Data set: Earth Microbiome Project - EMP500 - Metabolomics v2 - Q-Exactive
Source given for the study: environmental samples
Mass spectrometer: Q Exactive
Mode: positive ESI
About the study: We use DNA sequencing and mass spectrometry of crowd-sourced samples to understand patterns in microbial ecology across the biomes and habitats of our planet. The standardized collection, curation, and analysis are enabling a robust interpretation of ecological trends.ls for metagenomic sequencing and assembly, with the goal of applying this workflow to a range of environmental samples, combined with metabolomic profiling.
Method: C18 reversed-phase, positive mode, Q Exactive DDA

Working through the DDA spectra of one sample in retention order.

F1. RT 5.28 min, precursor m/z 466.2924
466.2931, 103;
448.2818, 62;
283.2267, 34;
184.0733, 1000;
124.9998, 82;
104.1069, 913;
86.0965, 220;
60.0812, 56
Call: Fragments are those of a lysophosphatidylcholine. Mass fits LPC 14:1, C22H44NO7P, as [M+H]+.
Assigned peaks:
  m/z 466.2931 C22H45NO7P+ precursor
  m/z 448.2818 C22H43NO6P+ (H2O lost)
  m/z 184.0733 C5H15NO4P+
  m/z 124.9998 C2H6O4P+
  m/z 104.1069 C5H14NO+
  m/z 86.0965 C5H12N+
  m/z 60.0812 C3H10N+

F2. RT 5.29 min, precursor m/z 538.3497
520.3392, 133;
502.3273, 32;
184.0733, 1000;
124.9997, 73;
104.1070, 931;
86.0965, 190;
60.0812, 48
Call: [M+H]+ of LPC 18:1;O, C26H52NO8P.
Assigned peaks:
  m/z 520.3392 C26H51NO7P+ (H2O lost)
  m/z 184.0733 C5H15NO4P+
  m/z 124.9997 C2H6O4P+
  m/z 104.1070 C5H14NO+
  m/z 86.0965 C5H12N+
  m/z 60.0812 C3H10N+

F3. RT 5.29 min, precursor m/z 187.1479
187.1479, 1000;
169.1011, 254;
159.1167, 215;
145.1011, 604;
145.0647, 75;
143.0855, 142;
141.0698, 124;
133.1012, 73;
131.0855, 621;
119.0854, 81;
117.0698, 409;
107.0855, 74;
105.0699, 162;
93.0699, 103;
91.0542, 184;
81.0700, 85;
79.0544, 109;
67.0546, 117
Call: The ion is C14H19+.
Assigned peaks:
  m/z 187.1479 C14H19+ precursor
  m/z 159.1167 C12H15+ (C2H4 lost)
  m/z 145.1011 C11H13+ (C3H6 lost)
  m/z 143.0855 C11H11+ (C3H8 lost)
  m/z 133.1012 C10H13+ (C4H6 lost)
  m/z 131.0855 C10H11+ (C4H8 lost)
  m/z 119.0854 C9H11+ (C5H8 lost)
  m/z 117.0698 C9H9+ (C5H10 lost)
  m/z 107.0855 C8H11+ (C6H8 lost)
  m/z 105.0699 C8H9+ (C6H10 lost)
  m/z 93.0699 C7H9+ (C7H10 lost)
  m/z 91.0542 C7H7+ (C7H12 lost)
  m/z 81.0700 C6H9+
  m/z 79.0544 C6H7+
  m/z 67.0546 C5H7+

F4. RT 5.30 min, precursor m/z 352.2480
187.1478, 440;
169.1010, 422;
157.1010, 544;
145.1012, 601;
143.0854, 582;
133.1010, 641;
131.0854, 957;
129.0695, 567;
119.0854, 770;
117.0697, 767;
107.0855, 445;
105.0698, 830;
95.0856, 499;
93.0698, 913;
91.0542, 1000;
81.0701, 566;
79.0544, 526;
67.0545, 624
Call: Ion C20H34NO4+, likely [M+NH4]+ of C20H30O4; structure open. Likely class: Fatty Acyls.
Assigned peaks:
  m/z 187.1478 C14H19+
  m/z 169.1010 C13H13+
  m/z 157.1010 C12H13+
  m/z 145.1012 C11H13+
  m/z 143.0854 C11H11+
  m/z 133.1010 C10H13+
  m/z 131.0854 C10H11+
  m/z 129.0695 C10H9+
  m/z 119.0854 C9H11+
  m/z 117.0697 C9H9+
  m/z 107.0855 C8H11+
  m/z 105.0698 C8H9+
  m/z 95.0856 C7H11+
  m/z 93.0698 C7H9+
  m/z 91.0542 C7H7+
  m/z 81.0701 C6H9+
  m/z 79.0544 C6H7+
  m/z 67.0545 C5H7+

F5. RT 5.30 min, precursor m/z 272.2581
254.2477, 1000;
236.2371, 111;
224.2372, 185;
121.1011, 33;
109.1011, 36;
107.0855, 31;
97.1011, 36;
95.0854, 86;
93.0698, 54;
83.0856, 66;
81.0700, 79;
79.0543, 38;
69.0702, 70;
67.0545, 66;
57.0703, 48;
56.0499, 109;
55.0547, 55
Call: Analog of SPB 17:1;O2; mass difference -14.0157, -CH2. (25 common, 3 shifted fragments) Ion C16H34NO2+, neutral C16H33NO2. Suggests one CH2 fewer (demethylated form or lower homolog).
Assigned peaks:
  m/z 254.2477 C16H32NO+ (H2O lost)
  m/z 236.2371 C16H30N+ (2 H2O lost)
  m/z 224.2372 C15H30N+ (CH4O2 lost)
  m/z 121.1011 C9H13+
  m/z 109.1011 C8H13+
  m/z 107.0855 C8H11+
  m/z 97.1011 C7H13+
  m/z 95.0854 C7H11+
  m/z 93.0698 C7H9+
  m/z 83.0856 C6H11+
  m/z 81.0700 C6H9+
  m/z 79.0543 C6H7+
  m/z 69.0702 C5H9+
  m/z 67.0545 C5H7+
  m/z 57.0703 C4H9+
  m/z 56.0499 C3H6N+
  m/z 55.0547 C4H7+

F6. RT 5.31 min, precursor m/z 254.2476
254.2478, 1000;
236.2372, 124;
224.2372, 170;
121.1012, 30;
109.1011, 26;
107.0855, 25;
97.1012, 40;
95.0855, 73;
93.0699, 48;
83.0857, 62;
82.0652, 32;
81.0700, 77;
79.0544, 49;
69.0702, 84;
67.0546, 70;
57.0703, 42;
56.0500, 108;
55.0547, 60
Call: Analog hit: SPB 18:1;O2 | [M+H-H2O]+ | delta -28.0313 | -C2H4. 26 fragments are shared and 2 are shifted. That gives C16H32NO+. The formula is firmer than the structure. May be an in-source fragment of F5.
Assigned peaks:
  m/z 254.2478 C16H32NO+ precursor
  m/z 236.2372 C16H30N+ (H2O lost)
  m/z 224.2372 C15H30N+ (CH2O lost)
  m/z 121.1012 C9H13+
  m/z 109.1011 C8H13+
  m/z 107.0855 C8H11+
  m/z 97.1012 C7H13+
  m/z 95.0855 C7H11+
  m/z 93.0699 C7H9+
  m/z 83.0857 C6H11+
  m/z 82.0652 C5H8N+
  m/z 81.0700 C6H9+
  m/z 79.0544 C6H7+
  m/z 69.0702 C5H9+
  m/z 67.0546 C5H7+
  m/z 57.0703 C4H9+
  m/z 56.0500 C3H6N+
  m/z 55.0547 C4H7+

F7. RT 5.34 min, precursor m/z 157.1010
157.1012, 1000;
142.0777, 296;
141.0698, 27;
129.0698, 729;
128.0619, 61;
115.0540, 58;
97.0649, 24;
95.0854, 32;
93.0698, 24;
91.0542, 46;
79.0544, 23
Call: The ion is C12H13+.
Assigned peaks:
  m/z 157.1012 C12H13+ precursor
  m/z 142.0777 C11H10+•
  m/z 129.0698 C10H9+ (C2H4 lost)
  m/z 115.0540 C9H7+ (C3H6 lost)
  m/z 91.0542 C7H7+ (C5H6 lost)

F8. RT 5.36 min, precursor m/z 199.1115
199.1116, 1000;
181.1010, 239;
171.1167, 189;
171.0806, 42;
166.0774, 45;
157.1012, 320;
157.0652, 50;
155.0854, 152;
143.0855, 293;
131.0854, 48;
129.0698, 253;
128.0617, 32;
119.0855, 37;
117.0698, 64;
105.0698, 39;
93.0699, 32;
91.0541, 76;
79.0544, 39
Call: The ion is C14H15O+.
Assigned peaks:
  m/z 199.1116 C14H15O+ precursor
  m/z 181.1010 C14H13+ (H2O lost)
  m/z 171.1167 C13H15+ (CO lost)
  m/z 171.0806 C12H11O+ (C2H4 lost)
  m/z 166.0774 C13H10+•
  m/z 157.1012 C12H13+ (C2H2O lost)
  m/z 157.0652 C11H9O+ (C3H6 lost)
  m/z 155.0854 C12H11+ (C2H4O lost)
  m/z 143.0855 C11H11+ (C3H4O lost)
  m/z 131.0854 C10H11+ (C4H4O lost)
  m/z 129.0698 C10H9+ (C4H6O lost)
  m/z 128.0617 C10H8+•
  m/z 119.0855 C9H11+ (C5H4O lost)
  m/z 117.0698 C9H9+ (C5H6O lost)
  m/z 105.0698 C8H9+ (C6H6O lost)
  m/z 93.0699 C7H9+
  m/z 91.0541 C7H7+
  m/z 79.0544 C6H7+

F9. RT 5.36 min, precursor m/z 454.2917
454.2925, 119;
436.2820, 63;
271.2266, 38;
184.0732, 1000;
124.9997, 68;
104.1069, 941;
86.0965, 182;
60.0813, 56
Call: LPC 13:0, C21H44NO7P, [M+H]+; lysophosphatidylcholine by its class-specific fragments.
Assigned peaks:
  m/z 454.2925 C21H45NO7P+ precursor
  m/z 436.2820 C21H43NO6P+ (H2O lost)
  m/z 184.0732 C5H15NO4P+
  m/z 124.9997 C2H6O4P+
  m/z 104.1069 C5H14NO+
  m/z 86.0965 C5H12N+
  m/z 60.0813 C3H10N+

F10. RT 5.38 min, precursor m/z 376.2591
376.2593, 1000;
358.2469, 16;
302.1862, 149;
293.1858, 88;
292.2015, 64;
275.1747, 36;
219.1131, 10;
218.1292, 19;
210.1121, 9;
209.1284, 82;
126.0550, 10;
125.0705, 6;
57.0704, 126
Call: The ion is C21H34N3O3+. Likely class: Benzene and substituted derivatives.
Assigned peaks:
  m/z 376.2593 C21H34N3O3+ precursor
  m/z 302.1862 C17H24N3O2+ (C4H10O lost)
  m/z 293.1858 C16H25N2O3+ (C5H9N lost)
  m/z 292.2015 C16H26N3O2+ (C5H8O lost)
  m/z 275.1747 C16H23N2O2+
  m/z 219.1131 C12H15N2O2+
  m/z 218.1292 C12H16N3O+
  m/z 210.1121 C11H16NO3+
  m/z 209.1284 C11H17N2O2+
  m/z 126.0550 C6H8NO2+
  m/z 57.0704 C4H9+

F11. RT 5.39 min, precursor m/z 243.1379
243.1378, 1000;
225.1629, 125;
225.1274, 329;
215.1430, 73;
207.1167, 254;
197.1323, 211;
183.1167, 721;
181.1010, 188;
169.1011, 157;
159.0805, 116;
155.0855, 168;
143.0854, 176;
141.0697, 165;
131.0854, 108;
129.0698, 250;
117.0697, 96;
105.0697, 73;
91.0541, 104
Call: The ion is C16H19O2+.
Assigned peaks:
  m/z 243.1378 C16H19O2+ precursor
  m/z 225.1274 C16H17O+ (H2O lost)
  m/z 215.1430 C15H19O+ (CO lost)
  m/z 207.1167 C16H15+ (2 H2O lost)
  m/z 197.1323 C15H17+ (CH2O2 lost)
  m/z 183.1167 C14H15+ (C2H4O2 lost)
  m/z 181.1010 C14H13+ (C2H6O2 lost)
  m/z 169.1011 C13H13+ (C3H6O2 lost)
  m/z 159.0805 C11H11O+ (C5H8O lost)
  m/z 155.0855 C12H11+ (C4H8O2 lost)
  m/z 143.0854 C11H11+
  m/z 141.0697 C11H9+
  m/z 131.0854 C10H11+
  m/z 129.0698 C10H9+
  m/z 117.0697 C9H9+
  m/z 105.0697 C8H9+
  m/z 91.0541 C7H7+

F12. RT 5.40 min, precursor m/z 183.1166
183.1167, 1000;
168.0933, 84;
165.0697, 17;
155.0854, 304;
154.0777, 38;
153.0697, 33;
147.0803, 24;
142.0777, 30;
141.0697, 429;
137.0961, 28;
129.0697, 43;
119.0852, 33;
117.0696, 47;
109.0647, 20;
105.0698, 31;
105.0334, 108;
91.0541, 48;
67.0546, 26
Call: The ion is C14H15+.
Assigned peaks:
  m/z 183.1167 C14H15+ precursor
  m/z 168.0933 C13H12+•
  m/z 155.0854 C12H11+ (C2H4 lost)
  m/z 153.0697 C12H9+ (C2H6 lost)
  m/z 141.0697 C11H9+ (C3H6 lost)
  m/z 129.0697 C10H9+ (C4H6 lost)
  m/z 119.0852 C9H11+ (C5H4 lost)
  m/z 117.0696 C9H9+ (C5H6 lost)
  m/z 105.0698 C8H9+ (C6H6 lost)
  m/z 91.0541 C7H7+ (C7H8 lost)
  m/z 67.0546 C5H7+

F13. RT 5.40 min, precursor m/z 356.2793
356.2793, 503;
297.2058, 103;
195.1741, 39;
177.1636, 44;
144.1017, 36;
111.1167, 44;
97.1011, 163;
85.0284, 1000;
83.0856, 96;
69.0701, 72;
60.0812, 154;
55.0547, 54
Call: Level 3: CAR 13:1 | C20H37NO4 | [M+H]+.
Assigned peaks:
  m/z 356.2793 C20H38NO4+ precursor
  m/z 297.2058 C17H29O4+ (C3H9N lost)
  m/z 177.1636 C13H21+
  m/z 111.1167 C8H15+
  m/z 97.1011 C7H13+
  m/z 85.0284 C4H5O2+
  m/z 83.0856 C6H11+
  m/z 69.0701 C5H9+
  m/z 60.0812 C3H10N+
  m/z 55.0547 C4H7+

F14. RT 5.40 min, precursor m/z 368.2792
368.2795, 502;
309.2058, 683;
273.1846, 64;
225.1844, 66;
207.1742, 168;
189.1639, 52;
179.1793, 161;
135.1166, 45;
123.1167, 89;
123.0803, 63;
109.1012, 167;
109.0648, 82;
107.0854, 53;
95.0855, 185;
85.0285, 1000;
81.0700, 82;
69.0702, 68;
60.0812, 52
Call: acylcarnitine; CAR 14:2; C21H37NO4; [M+H]+.
Assigned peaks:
  m/z 368.2795 C21H38NO4+ precursor
  m/z 309.2058 C18H29O4+ (C3H9N lost)
  m/z 273.1846 C18H25O2+ (C3H13NO2 lost)
  m/z 225.1844 C14H25O2+
  m/z 207.1742 C14H23O+
  m/z 189.1639 C14H21+
  m/z 179.1793 C13H23+
  m/z 135.1166 C10H15+
  m/z 123.1167 C9H15+
  m/z 123.0803 C8H11O+
  m/z 109.1012 C8H13+
  m/z 109.0648 C7H9O+
  m/z 107.0854 C8H11+
  m/z 95.0855 C7H11+
  m/z 85.0285 C4H5O2+
  m/z 81.0700 C6H9+
  m/z 69.0702 C5H9+
  m/z 60.0812 C3H10N+

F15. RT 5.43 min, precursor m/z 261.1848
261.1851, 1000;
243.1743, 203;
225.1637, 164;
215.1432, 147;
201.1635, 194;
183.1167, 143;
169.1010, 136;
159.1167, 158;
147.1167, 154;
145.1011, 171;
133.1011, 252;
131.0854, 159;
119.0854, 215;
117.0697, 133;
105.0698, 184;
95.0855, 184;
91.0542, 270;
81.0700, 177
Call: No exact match. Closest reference: FA 20:4;O ([M+H-H2O]+ 303.2319), shifted by -42.0470 (-C3H6). (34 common, 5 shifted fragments) That gives C17H25O2+. The link is tentative.
Assigned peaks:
  m/z 261.1851 C17H25O2+ precursor
  m/z 243.1743 C17H23O+ (H2O lost)
  m/z 225.1637 C17H21+ (2 H2O lost)
  m/z 215.1432 C15H19O+ (C2H6O lost)
  m/z 201.1635 C15H21+ (C2H4O2 lost)
  m/z 183.1167 C14H15+ (C3H10O2 lost)
  m/z 159.1167 C12H15+
  m/z 147.1167 C11H15+
  m/z 145.1011 C11H13+
  m/z 133.1011 C10H13+
  m/z 131.0854 C10H11+
  m/z 119.0854 C9H11+
  m/z 117.0697 C9H9+
  m/z 105.0698 C8H9+
  m/z 95.0855 C7H11+
  m/z 91.0542 C7H7+
  m/z 81.0700 C6H9+

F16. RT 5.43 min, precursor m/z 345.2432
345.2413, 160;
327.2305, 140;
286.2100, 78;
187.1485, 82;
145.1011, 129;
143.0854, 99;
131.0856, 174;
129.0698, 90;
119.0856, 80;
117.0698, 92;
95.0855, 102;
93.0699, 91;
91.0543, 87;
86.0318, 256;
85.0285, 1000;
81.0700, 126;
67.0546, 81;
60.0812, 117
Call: The ion is C22H33O3+.
Assigned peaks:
  m/z 345.2413 C22H33O3+ precursor
  m/z 187.1485 C14H19+
  m/z 145.1011 C11H13+
  m/z 143.0854 C11H11+
  m/z 131.0856 C10H11+
  m/z 129.0698 C10H9+
  m/z 119.0856 C9H11+
  m/z 117.0698 C9H9+
  m/z 95.0855 C7H11+
  m/z 93.0699 C7H9+
  m/z 91.0543 C7H7+
  m/z 85.0285 C4H5O2+
  m/z 81.0700 C6H9+
  m/z 67.0546 C5H7+

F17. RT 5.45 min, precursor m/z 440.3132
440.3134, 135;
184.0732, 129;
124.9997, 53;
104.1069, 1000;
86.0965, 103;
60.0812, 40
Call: Ion C21H47NO6P+, likely [M+H]+ of C21H46NO6P; structure open. Likely class: Glycerophospholipids.
Assigned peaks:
  m/z 440.3134 C21H47NO6P+ precursor
  m/z 184.0732 C5H15NO4P+
  m/z 124.9997 C2H6O4P+
  m/z 104.1069 C5H14NO+
  m/z 86.0965 C5H12N+

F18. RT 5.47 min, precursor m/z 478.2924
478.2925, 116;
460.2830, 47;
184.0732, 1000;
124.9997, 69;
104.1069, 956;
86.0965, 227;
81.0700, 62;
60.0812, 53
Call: LPC 15:2, C23H44NO7P, [M+H]+; lysophosphatidylcholine by its class-specific fragments.
Assigned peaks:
  m/z 478.2925 C23H45NO7P+ precursor
  m/z 460.2830 C23H43NO6P+ (H2O lost)
  m/z 184.0732 C5H15NO4P+
  m/z 124.9997 C2H6O4P+
  m/z 104.1069 C5H14NO+
  m/z 86.0965 C5H12N+
  m/z 81.0700 C6H9+
  m/z 60.0812 C3H10N+

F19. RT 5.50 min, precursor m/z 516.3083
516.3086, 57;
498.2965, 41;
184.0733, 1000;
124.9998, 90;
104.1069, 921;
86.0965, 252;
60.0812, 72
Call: Level 3: LPC 18:4 | C26H46NO7P | [M+H]+.
Assigned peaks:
  m/z 516.3086 C26H47NO7P+ precursor
  m/z 498.2965 C26H45NO6P+ (H2O lost)
  m/z 184.0733 C5H15NO4P+
  m/z 124.9998 C2H6O4P+
  m/z 104.1069 C5H14NO+
  m/z 86.0965 C5H12N+
  m/z 60.0812 C3H10N+

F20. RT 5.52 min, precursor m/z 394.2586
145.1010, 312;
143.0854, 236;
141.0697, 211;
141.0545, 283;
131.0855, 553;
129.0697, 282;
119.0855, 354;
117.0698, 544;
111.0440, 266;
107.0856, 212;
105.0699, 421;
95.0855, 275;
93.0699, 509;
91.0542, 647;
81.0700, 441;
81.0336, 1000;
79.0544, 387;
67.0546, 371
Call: Ion C22H36NO5+, likely [M+NH4]+ of C22H32O5; structure open.
Assigned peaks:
  m/z 145.1010 C11H13+
  m/z 143.0854 C11H11+
  m/z 141.0697 C11H9+
  m/z 141.0545 C7H9O3+
  m/z 131.0855 C10H11+
  m/z 129.0697 C10H9+
  m/z 119.0855 C9H11+
  m/z 117.0698 C9H9+
  m/z 111.0440 C6H7O2+
  m/z 107.0856 C8H11+
  m/z 105.0699 C8H9+
  m/z 95.0855 C7H11+
  m/z 93.0699 C7H9+
  m/z 91.0542 C7H7+
  m/z 81.0700 C6H9+
  m/z 81.0336 C5H5O+
  m/z 79.0544 C6H7+
  m/z 67.0546 C5H7+

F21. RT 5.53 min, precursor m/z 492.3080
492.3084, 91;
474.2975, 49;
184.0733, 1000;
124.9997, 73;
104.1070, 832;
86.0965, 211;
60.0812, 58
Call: Fragments are those of a lysophosphatidylcholine. Mass fits LPC 16:2, C24H46NO7P, as [M+H]+.
Assigned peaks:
  m/z 492.3084 C24H47NO7P+ precursor
  m/z 474.2975 C24H45NO6P+ (H2O lost)
  m/z 184.0733 C5H15NO4P+
  m/z 124.9997 C2H6O4P+
  m/z 104.1070 C5H14NO+
  m/z 86.0965 C5H12N+
  m/z 60.0812 C3H10N+

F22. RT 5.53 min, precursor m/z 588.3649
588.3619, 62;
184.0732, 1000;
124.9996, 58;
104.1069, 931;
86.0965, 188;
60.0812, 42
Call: [M+H]+ of PC 22:3, C30H54NO8P.
Assigned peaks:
  m/z 588.3619 C30H55NO8P+ precursor
  m/z 184.0732 C5H15NO4P+
  m/z 124.9996 C2H6O4P+
  m/z 104.1069 C5H14NO+
  m/z 86.0965 C5H12N+
  m/z 60.0812 C3H10N+

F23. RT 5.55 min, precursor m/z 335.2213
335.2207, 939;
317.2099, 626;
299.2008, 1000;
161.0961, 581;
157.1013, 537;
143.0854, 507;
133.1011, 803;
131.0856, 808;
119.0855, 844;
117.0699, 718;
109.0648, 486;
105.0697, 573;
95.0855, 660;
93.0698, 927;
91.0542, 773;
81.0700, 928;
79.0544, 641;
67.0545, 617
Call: The ion is C20H31O4+.
Assigned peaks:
  m/z 335.2207 C20H31O4+ precursor
  m/z 317.2099 C20H29O3+ (H2O lost)
  m/z 299.2008 C20H27O2+ (2 H2O lost)
  m/z 161.0961 C11H13O+
  m/z 157.1013 C12H13+
  m/z 143.0854 C11H11+
  m/z 133.1011 C10H13+
  m/z 131.0856 C10H11+
  m/z 119.0855 C9H11+
  m/z 117.0699 C9H9+
  m/z 109.0648 C7H9O+
  m/z 105.0697 C8H9+
  m/z 95.0855 C7H11+
  m/z 93.0698 C7H9+
  m/z 91.0542 C7H7+
  m/z 81.0700 C6H9+
  m/z 79.0544 C6H7+
  m/z 67.0545 C5H7+

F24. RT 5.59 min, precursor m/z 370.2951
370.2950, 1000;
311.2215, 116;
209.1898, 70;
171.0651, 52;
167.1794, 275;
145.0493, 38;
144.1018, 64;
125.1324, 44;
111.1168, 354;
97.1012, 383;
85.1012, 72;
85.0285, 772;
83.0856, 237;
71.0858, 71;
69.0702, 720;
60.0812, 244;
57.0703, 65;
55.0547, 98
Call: Lipid: CAR 14:1 (C21H39NO4, [M+H]+).
Assigned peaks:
  m/z 370.2950 C21H40NO4+ precursor
  m/z 311.2215 C18H31O4+ (C3H9N lost)
  m/z 209.1898 C14H25O+
  m/z 171.0651 C8H11O4+
  m/z 167.1794 C12H23+
  m/z 145.0493 C6H9O4+
  m/z 144.1018 C7H14NO2+
  m/z 125.1324 C9H17+
  m/z 111.1168 C8H15+
  m/z 97.1012 C7H13+
  m/z 85.1012 C6H13+
  m/z 85.0285 C4H5O2+
  m/z 83.0856 C6H11+
  m/z 71.0858 C5H11+
  m/z 69.0702 C5H9+
  m/z 60.0812 C3H10N+
  m/z 57.0703 C4H9+
  m/z 55.0547 C4H7+

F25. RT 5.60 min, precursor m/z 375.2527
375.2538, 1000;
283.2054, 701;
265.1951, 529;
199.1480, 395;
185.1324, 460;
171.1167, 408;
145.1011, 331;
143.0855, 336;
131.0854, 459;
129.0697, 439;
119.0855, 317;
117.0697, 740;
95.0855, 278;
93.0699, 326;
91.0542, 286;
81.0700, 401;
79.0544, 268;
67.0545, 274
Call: The ion is C23H35O4+.
Assigned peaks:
  m/z 375.2538 C23H35O4+ precursor
  m/z 283.2054 C20H27O+ (C3H8O3 lost)
  m/z 265.1951 C20H25+
  m/z 199.1480 C15H19+
  m/z 185.1324 C14H17+
  m/z 171.1167 C13H15+
  m/z 145.1011 C11H13+
  m/z 143.0855 C11H11+
  m/z 131.0854 C10H11+
  m/z 129.0697 C10H9+
  m/z 119.0855 C9H11+
  m/z 117.0697 C9H9+
  m/z 95.0855 C7H11+
  m/z 93.0699 C7H9+
  m/z 91.0542 C7H7+
  m/z 81.0700 C6H9+
  m/z 79.0544 C6H7+
  m/z 67.0545 C5H7+

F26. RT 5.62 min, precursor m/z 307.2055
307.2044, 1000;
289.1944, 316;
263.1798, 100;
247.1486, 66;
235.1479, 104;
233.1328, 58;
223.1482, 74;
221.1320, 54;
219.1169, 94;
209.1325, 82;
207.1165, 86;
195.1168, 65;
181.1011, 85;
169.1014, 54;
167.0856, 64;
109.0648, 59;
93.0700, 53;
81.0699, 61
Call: The ion is C22H27O+.
Assigned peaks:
  m/z 307.2044 C22H27O+ precursor
  m/z 289.1944 C22H25+ (H2O lost)
  m/z 263.1798 C20H23+ (C2H4O lost)
  m/z 247.1486 C19H19+ (C3H8O lost)
  m/z 235.1479 C18H19+ (C4H8O lost)
  m/z 233.1328 C18H17+ (C4H10O lost)
  m/z 223.1482 C17H19+ (C5H8O lost)
  m/z 221.1320 C17H17+ (C5H10O lost)
  m/z 219.1169 C17H15+ (C5H12O lost)
  m/z 209.1325 C16H17+ (C6H10O lost)
  m/z 207.1165 C16H15+
  m/z 195.1168 C15H15+
  m/z 181.1011 C14H13+
  m/z 169.1014 C13H13+
  m/z 167.0856 C13H11+
  m/z 109.0648 C7H9O+
  m/z 93.0700 C7H9+
  m/z 81.0699 C6H9+

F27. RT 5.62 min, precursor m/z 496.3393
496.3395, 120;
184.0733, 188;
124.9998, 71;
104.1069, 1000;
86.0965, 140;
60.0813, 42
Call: LPC 16:0, C24H51NO7P, [M]+ (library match). The spectrum gives chain length, not branching or attachment site. Belongs to lysophosphatidylcholine.
Assigned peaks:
  m/z 496.3395 C24H51NO7P+ precursor
  m/z 184.0733 C5H15NO4P+
  m/z 124.9998 C2H6O4P+
  m/z 104.1069 C5H14NO+
  m/z 86.0965 C5H12N+
  m/z 60.0813 C3H10N+

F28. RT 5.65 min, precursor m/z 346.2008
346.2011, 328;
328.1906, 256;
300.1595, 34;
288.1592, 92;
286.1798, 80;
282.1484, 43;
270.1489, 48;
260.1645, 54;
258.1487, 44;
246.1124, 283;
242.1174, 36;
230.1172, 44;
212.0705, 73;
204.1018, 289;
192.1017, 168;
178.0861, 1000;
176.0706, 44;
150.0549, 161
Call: The ion is C20H28NO4+.
Assigned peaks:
  m/z 346.2011 C20H28NO4+ precursor
  m/z 328.1906 C20H26NO3+ (H2O lost)
  m/z 288.1592 C17H22NO3+ (C3H6O lost)
  m/z 286.1798 C18H24NO2+ (C2H4O2 lost)
  m/z 282.1484 C18H20NO2+ (C2H8O2 lost)
  m/z 270.1489 C17H20NO2+ (C3H8O2 lost)
  m/z 260.1645 C16H22NO2+ (C4H6O2 lost)
  m/z 258.1487 C16H20NO2+ (C4H8O2 lost)
  m/z 246.1124 C14H16NO3+
  m/z 230.1172 C14H16NO2+
  m/z 204.1018 C12H14NO2+
  m/z 192.1017 C11H14NO2+
  m/z 178.0861 C10H12NO2+
  m/z 176.0706 C10H10NO2+
  m/z 150.0549 C8H8NO2+

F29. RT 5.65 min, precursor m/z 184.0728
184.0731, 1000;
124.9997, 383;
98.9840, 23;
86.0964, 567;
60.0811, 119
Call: The ion is C5H15NO4P+. Possibly formed in the source.
Assigned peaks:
  m/z 184.0731 C5H15NO4P+ precursor
  m/z 124.9997 C2H6O4P+ (C3H9N lost)
  m/z 98.9840 H4O4P+ (C5H11N lost)
  m/z 86.0964 C5H12N+ (H3PO4 lost)
  m/z 60.0811 C3H10N+
